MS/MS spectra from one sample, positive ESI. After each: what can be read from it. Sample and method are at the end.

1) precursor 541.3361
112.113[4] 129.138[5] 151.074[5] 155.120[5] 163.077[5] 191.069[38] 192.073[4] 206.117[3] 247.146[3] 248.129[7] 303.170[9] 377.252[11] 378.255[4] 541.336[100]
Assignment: Fragments: 377.252 C20H33N4O3+, 191.069 C11H11O3+. C30H45N4O5+; most likely C30H44N4O5 as [M+H]+. No structure assigned. Confidence 0.91. Observed at 140 s.

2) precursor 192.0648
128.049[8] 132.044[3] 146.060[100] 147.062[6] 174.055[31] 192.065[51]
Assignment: Main product ions: 174.055 C10H8NO2+, 146.060 C9H8NO+, 128.049 C9H6N+. Composition C10H10NO3+; not identified further. Likely class: Indoles and derivatives. Confidence 1.00. Observed at 142 s.

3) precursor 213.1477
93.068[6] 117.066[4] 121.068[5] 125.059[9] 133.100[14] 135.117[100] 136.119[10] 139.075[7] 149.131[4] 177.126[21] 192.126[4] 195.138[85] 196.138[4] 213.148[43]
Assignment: Fragments: 195.138 C12H19O2+, 177.126 C12H17O+, 135.117 C10H15+. C12H21O3+; most likely C12H20O3 as [M+H]+. No structure assigned. Confidence 0.96. Observed at 156 s.
Candidates for C12H20O3 [M+H]+, with the chance of each: 0.26 cucurbic acid, CCC=CCC1C(O)CCC1CC(=O)O | 0.74 something else

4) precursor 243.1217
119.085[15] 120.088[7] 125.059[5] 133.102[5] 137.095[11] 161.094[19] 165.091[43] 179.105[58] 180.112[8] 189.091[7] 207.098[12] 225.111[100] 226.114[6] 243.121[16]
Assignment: Composition C12H19O5+; not identified further. This ion alone may not settle the call. Confidence 0.92. Observed at 157 s.

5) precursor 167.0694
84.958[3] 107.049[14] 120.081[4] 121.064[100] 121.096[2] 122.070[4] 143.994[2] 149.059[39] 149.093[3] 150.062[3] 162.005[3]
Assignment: Fragments: 149.059 C9H9O2+, 121.064 C8H9O+. C9H11O3+; most likely C9H10O3 as [M+H]+. No structure assigned. Confidence 0.99. Observed at 158 s.
Candidates for C9H10O3 [M+H]+, with the chance of each: 0.38 3-(3-Hydroxyphenyl)propionic acid, O=C(O)CCc1cccc(O)c1 | 0.18 3-(2-hydroxyphenyl)propanoate, O=C(O)CCc1ccccc1O | 0.09 3-Methoxyphenylacetic acid, COc1cccc(CC(=O)O)c1 | 0.04 COc1cccc(O)c1C(C)=O | 0.03 3-phenyllactic acid, O=C(O)C(O)Cc1ccccc1 | 0.28 something else

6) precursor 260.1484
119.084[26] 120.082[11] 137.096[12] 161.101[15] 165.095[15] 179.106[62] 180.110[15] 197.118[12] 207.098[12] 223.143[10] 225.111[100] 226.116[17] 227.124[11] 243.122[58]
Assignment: Peaks explained: 243.122 C12H19O5+, 225.111 C12H17O4+, 179.106 C11H15O2+, 119.084 C9H11+. Composition C12H22NO5+; not identified further. Confidence 0.99. Observed at 160 s.

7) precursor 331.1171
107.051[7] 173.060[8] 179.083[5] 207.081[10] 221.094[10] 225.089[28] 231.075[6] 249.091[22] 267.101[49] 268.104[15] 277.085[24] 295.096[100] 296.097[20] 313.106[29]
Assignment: Composition C18H19O6+; not identified further. This ion alone may not settle the call. Confidence 0.95. Observed at 202 s.

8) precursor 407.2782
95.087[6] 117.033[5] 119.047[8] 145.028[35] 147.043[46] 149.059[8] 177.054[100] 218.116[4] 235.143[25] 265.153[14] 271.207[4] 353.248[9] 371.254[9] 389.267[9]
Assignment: Peaks explained: 389.267 C24H37O4+, 177.054 C10H9O3+, 149.059 C9H9O2+, 147.043 C9H7O2+, 145.028 C9H5O2+, 117.033 C8H5O+. C24H39O5+; most likely C24H38O5 as [M+H]+. No structure assigned. Likely class: Cinnamic acids and derivatives. Confidence 0.91. Observed at 227 s.

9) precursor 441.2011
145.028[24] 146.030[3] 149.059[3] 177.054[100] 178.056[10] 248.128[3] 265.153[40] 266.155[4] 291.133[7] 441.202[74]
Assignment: Fragment formulas: 265.153 C14H21N2O3+, 177.054 C10H9O3+. Neutral formula C24H28N2O6 ([M+H]+); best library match Diferuloyl putrescine, SMILES c1c(C=CC(=O)NCCCCNC(=O)C=Cc2ccc(O)c(OC)c2)ccc(O)c1OC. Belongs to Benzenoids / Phenols. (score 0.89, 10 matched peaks). Observed at 233 s.

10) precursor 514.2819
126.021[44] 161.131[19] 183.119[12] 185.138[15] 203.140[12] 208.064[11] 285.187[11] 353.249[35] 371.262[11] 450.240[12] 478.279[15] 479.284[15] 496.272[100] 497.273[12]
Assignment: Assigned ions: 496.272 C26H42NO6S+, 353.249 C21H37O2S+, 161.131 C12H17+, 126.021 C2H8NO3S+. Composition C26H44NO7S+; not identified further. Likely class: Steroids and steroid derivatives. Confidence 0.95. Observed at 253 s.

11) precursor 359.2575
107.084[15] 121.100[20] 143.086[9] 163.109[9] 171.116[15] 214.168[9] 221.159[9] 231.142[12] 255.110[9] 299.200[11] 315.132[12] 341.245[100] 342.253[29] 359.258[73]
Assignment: Fragment formulas: 341.245 C23H33O2+, 121.100 C9H13+. Composition C23H35O3+; not identified further. Confidence 1.00. Observed at 254 s.

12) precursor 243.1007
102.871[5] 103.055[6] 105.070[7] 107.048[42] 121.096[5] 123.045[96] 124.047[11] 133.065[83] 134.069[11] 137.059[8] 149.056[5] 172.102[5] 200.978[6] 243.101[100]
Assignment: Not annotated. Observed at 258 s.

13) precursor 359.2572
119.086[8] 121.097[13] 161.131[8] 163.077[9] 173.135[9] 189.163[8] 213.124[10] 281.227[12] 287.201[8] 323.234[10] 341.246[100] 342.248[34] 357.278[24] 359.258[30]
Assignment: Composition C23H35O3+; not identified further. Confidence 0.99. Observed at 305 s.
Candidates for C23H38O5 [M+H-2H2O]+, with the chance of each: 0.20 Norcholic acid, CC(CC(=O)O)C1CCC2C3C(O)CC4CC(O)CCC4(C)C3CC(O)C12C | 0.80 something else

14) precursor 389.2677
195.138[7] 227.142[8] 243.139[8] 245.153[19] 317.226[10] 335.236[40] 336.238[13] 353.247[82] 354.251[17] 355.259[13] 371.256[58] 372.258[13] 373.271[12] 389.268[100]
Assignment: Fragment formulas: 371.256 C24H35O3+, 353.247 C24H33O2+, 335.236 C24H31O+, 245.153 C16H21O2+. Composition C24H37O4+; not identified further. Likely class: Steroids and steroid derivatives. Confidence 1.00. Observed at 307 s.

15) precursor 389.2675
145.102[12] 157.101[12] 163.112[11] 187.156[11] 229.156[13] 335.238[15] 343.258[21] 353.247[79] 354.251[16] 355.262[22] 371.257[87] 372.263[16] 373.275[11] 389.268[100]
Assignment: Composition C24H37O4+; not identified further. Likely class: Steroids and steroid derivatives. Confidence 1.00. Observed at 331 s.
Candidates, with the chance of each: 0.09 CC(CCC(=O)O)C1CCC2C3C(O)C(O)C4CC(O)CCC4(C)C3CC(O)C12C as [M+H-2H2O]+ | 0.05 3,12-Diketocholanic acid, CC(CCC(=O)O)C1CCC2C3CCC4CC(=O)CCC4(C)C3CC(=O)C12C as [M+H]+ | 0.04 3beta-Hydroxy-11-oxo-5beta-chol-8-en-24-oic Acid, CC(CCC(=O)O)C1CCC2C3=C(C(=O)CC21C)C1(C)CCC(O)CC1CC3 as [M+H]+ | 0.03 7alpha-hydroxy-3-oxochol-4-en-24-oate, CC(CCC(=O)O)C1CCC2C3C(O)CC4=CC(=O)CCC4(C)C3CCC12C as [M+H]+ | 0.79 something else

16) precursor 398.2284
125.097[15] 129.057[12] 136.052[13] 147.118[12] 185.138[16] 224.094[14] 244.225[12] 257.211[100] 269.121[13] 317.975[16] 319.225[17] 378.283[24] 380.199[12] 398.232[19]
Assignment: Assigned ions: 257.211 C15H29O3+, 244.225 C14H30NO2+, 125.097 C8H13O+. Level 3: LPE 12:0 | C17H36NO7P | [M+H]+. Observed at 344 s.

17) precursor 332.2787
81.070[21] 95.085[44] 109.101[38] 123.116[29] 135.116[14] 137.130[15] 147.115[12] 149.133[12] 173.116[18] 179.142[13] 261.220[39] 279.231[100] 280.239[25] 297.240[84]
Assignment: Peaks explained: 297.240 C18H33O3+, 279.231 C18H31O2+, 261.220 C18H29O+, 123.116 C9H15+, 109.101 C8H13+, 95.085 C7H11+. C18H38NO4+; most likely C18H34O4 as [M+NH4]+. No structure assigned. Confidence 0.96. Observed at 365 s.

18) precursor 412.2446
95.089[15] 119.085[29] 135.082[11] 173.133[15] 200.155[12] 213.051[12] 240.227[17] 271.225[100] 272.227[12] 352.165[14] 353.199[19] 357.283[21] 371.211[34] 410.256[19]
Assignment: Peaks explained: 271.225 C16H31O3+, 213.051 C6H14O6P+, 119.085 C9H11+. LPE 13:0, C18H38NO7P, [M+H]+; lysophosphatidylethanolamine by its class-specific fragments. Observed at 365 s.

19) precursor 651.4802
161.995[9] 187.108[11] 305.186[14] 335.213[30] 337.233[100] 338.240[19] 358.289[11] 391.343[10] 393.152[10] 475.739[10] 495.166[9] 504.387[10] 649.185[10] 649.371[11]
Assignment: C36H68NaO8+; most likely C18H34O4 as [2M+Na]+. No structure assigned. This ion alone may not settle the call. Confidence 0.91. Observed at 367 s.

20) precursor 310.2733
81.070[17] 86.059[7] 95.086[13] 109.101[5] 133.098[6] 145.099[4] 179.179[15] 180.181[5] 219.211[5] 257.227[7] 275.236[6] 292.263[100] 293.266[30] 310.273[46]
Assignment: Fragments: 292.263 C19H34NO+, 179.179 C13H23+, 95.086 C7H11+, 81.070 C6H9+. Composition C19H36NO2+; not identified further. Confidence 1.00. Observed at 392 s.

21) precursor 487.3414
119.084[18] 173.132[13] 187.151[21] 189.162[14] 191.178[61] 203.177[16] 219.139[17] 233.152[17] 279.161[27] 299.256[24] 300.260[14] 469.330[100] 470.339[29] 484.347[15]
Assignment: Main product ions: 469.330 C30H45O4+, 299.256 C18H35O3+, 191.178 C14H23+. C30H47O5+; most likely C30H46O5 as [M+H]+. No structure assigned. Likely class: Prenol lipids. Confidence 0.95. Observed at 398 s.
Candidates for C30H46O5 [M+H]+, with the chance of each: 0.19 CC1(C(=O)O)CCC2(C(=O)O)CCC3(C)C(=CCC4C5(C)CCC(O)C(C)(C)C5CCC43C)C2C1 | 0.81 something else

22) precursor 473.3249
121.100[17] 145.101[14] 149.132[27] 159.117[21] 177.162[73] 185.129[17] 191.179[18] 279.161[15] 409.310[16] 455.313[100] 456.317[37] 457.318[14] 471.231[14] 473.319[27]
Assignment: Main product ions: 455.313 C29H43O4+, 177.162 C13H21+, 149.132 C11H17+. Composition C29H45O5+; not identified further. Possibly formed in the source. Confidence 0.98. Observed at 400 s.

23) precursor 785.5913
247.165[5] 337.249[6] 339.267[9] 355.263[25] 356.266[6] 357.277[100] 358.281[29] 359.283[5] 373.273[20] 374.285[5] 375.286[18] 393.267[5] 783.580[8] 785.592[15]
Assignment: Fragments: 373.273 C24H37O3+, 357.277 C24H37O2+, 339.267 C24H35O+. Composition C48H81O8+; not identified further. Likely class: Steroids and steroid derivatives. Confidence 1.00. Observed at 406 s.
Candidates for C24H40O4 [2M+H]+, with the chance of each: 0.30 Deoxycholic acid, CC(CCC(=O)O)C1CCC2C3CCC4CC(O)CCC4(C)C3CC(O)C12C | 0.13 ChenoDeoxyCholic acid, CC(CCC(=O)O)C1CCC2C3C(O)CC4CC(O)CCC4(C)C3CCC12C | 0.05 Hyodeoxycholic acid, CC(CCC(=O)O)C1CCC2C3CC(O)C4CC(O)CCC4(C)C3CCC12C | 0.04 CC(CCC(=O)O)C1CCC2C3CCC4CC(O)CCC4(C)C3C(O)CC12C | 0.03 1beta,3alpha-Dihydroxy-5beta-cholan-24-oic Acid, CC(CCC(=O)O)C1CCC2C3CCC4CC(O)CC(O)C4(C)C3CCC12C | 0.45 something else

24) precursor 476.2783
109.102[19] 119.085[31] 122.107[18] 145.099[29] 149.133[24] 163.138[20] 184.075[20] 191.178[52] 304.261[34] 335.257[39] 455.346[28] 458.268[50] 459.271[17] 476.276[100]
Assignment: Fragment formulas: 335.257 C21H35O3+, 191.178 C14H23+. Formula only (level 4): ion C23H43NO7P+; adduct uncertain. Observed at 406 s.

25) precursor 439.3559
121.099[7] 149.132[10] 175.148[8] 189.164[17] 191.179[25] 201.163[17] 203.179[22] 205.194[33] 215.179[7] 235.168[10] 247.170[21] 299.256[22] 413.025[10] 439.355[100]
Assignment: Peaks explained: 205.194 C15H25+, 203.179 C15H23+, 191.179 C14H23+. Composition C30H47O2+; not identified further. Confidence 1.00. Observed at 409 s.
Candidates, with the chance of each: 0.10 Oleanolic acid, CC1(C)CCC2(C(=O)O)CCC3(C)C(=CCC4C5(C)CCC(O)C(C)(C)C5CCC43C)C2C1 as [M+H-H2O]+ | 0.07 CC1(C)CCC2(C(=O)O)CCC3(C)C(=CCC4C5(C)CC=CC(C)(C)C5CCC43C)C2C1 as [M+H]+ | 0.06 Ursolic acid, CC1CCC2(C(=O)O)CCC3(C)C(=CCC4C5(C)CCC(O)C(C)(C)C5CCC43C)C2C1C as [M+H-H2O]+ | 0.04 Ursolic acid (Malol), CC1CC(C(=O)O)C2CCC3(C)C(=CCC4C5(C)CCC(O)C(C)(C)C5CCC43C)C2C1C as [M+H-H2O]+ | 0.03 Dulcioic acid, CC1C(C(=O)O)CCC2(C)CCC3(C)C(=CCC4C5(C)CCC(O)C(C)(C)C5CCC43C)C12 as [M+H-H2O]+ | 0.70 something else

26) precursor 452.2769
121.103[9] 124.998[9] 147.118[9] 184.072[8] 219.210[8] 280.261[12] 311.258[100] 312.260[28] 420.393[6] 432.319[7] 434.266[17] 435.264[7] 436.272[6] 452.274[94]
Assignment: Assigned ions: 434.266 C21H41NO6P+, 311.258 C19H35O3+, 280.261 C18H34NO+. Composition C21H43NO7P+; not identified further. Likely class: Glycerophospholipids. Confidence 0.98. Observed at 411 s.

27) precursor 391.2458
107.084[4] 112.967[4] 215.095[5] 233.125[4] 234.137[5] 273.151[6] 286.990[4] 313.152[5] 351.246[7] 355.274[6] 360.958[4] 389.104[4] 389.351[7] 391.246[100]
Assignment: Unassigned. Observed at 425 s.

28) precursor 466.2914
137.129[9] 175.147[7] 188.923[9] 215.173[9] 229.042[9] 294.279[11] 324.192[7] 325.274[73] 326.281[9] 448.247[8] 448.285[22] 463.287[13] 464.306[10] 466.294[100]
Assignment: Fragments: 324.192 C14H31NO5P+, 175.147 C13H19+. [M+H]+ of LPE 17:1, C22H44NO7P (rule-based lipid annotation). Observed at 448 s.

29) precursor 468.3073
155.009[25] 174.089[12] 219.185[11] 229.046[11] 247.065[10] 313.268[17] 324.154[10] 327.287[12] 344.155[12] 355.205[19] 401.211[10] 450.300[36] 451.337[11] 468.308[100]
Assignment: Fragment formulas: 229.046 C6H14O7P+, 155.009 C3H8O5P+. LPE 17:0, C22H46NO7P, [M+H]+; lysophosphatidylethanolamine by its class-specific fragments. Observed at 455 s.

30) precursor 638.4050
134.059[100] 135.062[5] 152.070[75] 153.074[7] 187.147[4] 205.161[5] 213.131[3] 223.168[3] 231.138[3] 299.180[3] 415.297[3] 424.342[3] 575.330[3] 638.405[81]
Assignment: Assigned ions: 187.147 C14H19+, 152.070 C8H10NO2+, 134.059 C8H8NO+. C38H56NO7+; most likely C38H55NO7 as [M+H]+. No structure assigned. Likely class: Prenol lipids. Confidence 0.94. Observed at 455 s.
Candidates for C38H55NO7 [M+H]+, with the chance of each: 0.44 CNc1ccccc1C(=O)OC1CC2(C)C(O)CC3(C)C(C(=O)CC4C5(C)CCC(O)C(C)(CO)C5CCC43C)C2CC1(C)C=O | 0.18 CNc1ccccc1C(=O)OC1CC2(C)C(O)CC3(C)C4(C)CCC5C(C)(CO)C(O)CCC5(C)C4CC4OC43C2CC1(C)C=O | 0.38 something else

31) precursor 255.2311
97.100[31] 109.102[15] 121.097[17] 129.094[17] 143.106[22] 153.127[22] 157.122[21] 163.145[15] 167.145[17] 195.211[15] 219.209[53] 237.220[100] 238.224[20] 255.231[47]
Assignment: Main product ions: 237.220 C16H29O+, 219.209 C16H27+, 157.122 C9H17O2+, 153.127 C10H17O+, 143.106 C8H15O2+, 97.100 C7H13+. Composition C16H31O2+; not identified further. Confidence 1.00. Observed at 459 s.

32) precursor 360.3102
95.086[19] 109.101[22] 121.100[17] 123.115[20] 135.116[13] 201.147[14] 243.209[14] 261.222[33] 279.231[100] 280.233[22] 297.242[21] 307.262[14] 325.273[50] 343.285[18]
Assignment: Fragments: 325.273 C20H37O3+, 279.231 C18H31O2+, 109.101 C8H13+. C20H42NO4+; most likely C20H38O4 as [M+NH4]+. No structure assigned. Likely class: Fatty Acyls. Confidence 0.92. Observed at 473 s.

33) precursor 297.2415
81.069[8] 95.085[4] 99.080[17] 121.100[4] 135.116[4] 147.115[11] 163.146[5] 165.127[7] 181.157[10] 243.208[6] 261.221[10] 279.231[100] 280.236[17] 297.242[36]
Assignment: Assigned ions: 279.231 C18H31O2+, 261.221 C18H29O+, 181.157 C12H21O+, 99.080 C6H11O+. C18H33O3+; most likely C18H32O3 as [M+H]+. No structure assigned. Likely class: Fatty Acyls. Confidence 0.93. Observed at 495 s.

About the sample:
Organism: Mus musculus
Mass spectrometer: maXis
Health: autism spectrum disorder model
Project: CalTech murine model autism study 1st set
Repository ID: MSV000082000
